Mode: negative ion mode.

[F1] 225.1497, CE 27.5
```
- 225.1497 999 = precursor
- 181.1236 150 = C11H17O2- (C2H4O lost)
- 57.0345 63 = C3H5O-
- 137.0972 30 = C9H13O- (C4H8O2 lost)
- 73.0294 26 = C3H5O2-
- 163.1135 26 = C11H15O- (C2H6O2 lost)
- 155.1077 23 = C9H15O2- (C4H6O lost)
- 207.1020 18
- 137.0248 14
- 223.1841 14
- 213.0193 13
```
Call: Likely formula C13H22O3 ([M-H]-, ion C13H21O3-). Confidence 0.99.
Ranked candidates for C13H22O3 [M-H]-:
  2,6-dimethyl-10-oxoundec-6-enoic acid, CC(=O)CCC=C(C)CCCC(C)C(=O)O 0.21
  not listed 0.79

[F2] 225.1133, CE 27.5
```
- 225.1133 999 = precursor
- 207.1028 876 = C12H15O3- (H2O lost)
- 181.1235 352 = C11H17O2- (CO2 lost)
- 163.1131 137 = C11H15O- (CH2O3 lost)
- 97.0295 96 = C5H5O2-
- 110.0373 42
- 99.0086 40
```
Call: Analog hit: 5-(4-methyl-5-oxo-2H-furan-3-yl)pentanoic acid | CC1=C(CCCCC(=O)O)COC1=O | [M-H]- | delta +28.0313 | +C2H4. Ion C12H17O4-, neutral C12H18O4. The link is tentative. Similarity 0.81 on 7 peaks.

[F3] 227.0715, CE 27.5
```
- 227.0715 999 = precursor
- 212.0480 81 = C13H8O3-•
- 183.1389 12
- 199.0771 10 = C13H11O2- (CO lost)
```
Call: Likely formula C14H12O3 ([M-H]-, ion C14H11O3-). Confidence 0.97.
Ranked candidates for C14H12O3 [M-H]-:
  oxybenzone, COc1ccc(C(=O)c2ccccc2)c(O)c1 0.11
  not listed 0.89

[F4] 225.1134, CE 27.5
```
- 181.1235 999 = C11H17O2- (CO2 lost)
- 163.1129 254 = C11H15O- (CH2O3 lost)
- 225.1132 177 = precursor
- 59.0139 80 = C2H3O2-
```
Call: Likely formula C12H18O4 ([M-H]-, ion C12H17O4-). Confidence 0.99.

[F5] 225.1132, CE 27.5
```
- 181.1235 999 = C11H17O2- (CO2 lost)
- 225.1134 667 = precursor
- 163.1129 347 = C11H15O- (CH2O3 lost)
- 207.1024 139 = C12H15O3- (H2O lost)
- 73.0296 75 = C3H5O2-
- 59.0139 39
- 95.0502 30
```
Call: Likely formula C12H18O4 ([M-H]-, ion C12H17O4-). Confidence 0.99.

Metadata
Source given for the study: Taxus wallichiana var. chinensis
MS platform: Q Exactive
Title: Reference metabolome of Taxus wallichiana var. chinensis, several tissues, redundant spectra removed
